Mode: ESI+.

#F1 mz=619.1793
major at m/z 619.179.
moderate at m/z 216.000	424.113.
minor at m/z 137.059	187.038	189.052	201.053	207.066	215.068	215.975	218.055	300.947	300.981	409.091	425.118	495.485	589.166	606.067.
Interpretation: Likely formula C31H32O12 ([M+Na]+, ion C31H32NaO12+). (p = 0.91). Retention 341 s. Collision energy 40.
Peak formulas, by exact mass: 137.059 C8H9O2+; 189.052 C9H10NaO3+; 201.053 C10H10NaO3+; 207.066 C11H11O4+; 215.068 C11H12NaO3+; 218.055 C10H11NaO4+•; 300.981 C8H6NaO11+; 424.113 C21H21NaO8+•; 619.179 C31H32NaO12+ (precursor)
Structure candidates for C31H32O12 [M+Na]+, most likely first: COc1cc(C(=O)C(CO)Oc2c(OC)cc(C3Oc4c(OC)cc(C=CC(=O)O)cc4C3CO)cc2OC)ccc1O (in silico), p=0.13; none of these, p=0.87

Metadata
Species: Triticum aestivum
Acquired on: Thermo Q Exactive HF-X Orbitrap
Strain: Zhoumai 22
Extract: 80% methanol
Material: grain
Method: positive polarity, C18
This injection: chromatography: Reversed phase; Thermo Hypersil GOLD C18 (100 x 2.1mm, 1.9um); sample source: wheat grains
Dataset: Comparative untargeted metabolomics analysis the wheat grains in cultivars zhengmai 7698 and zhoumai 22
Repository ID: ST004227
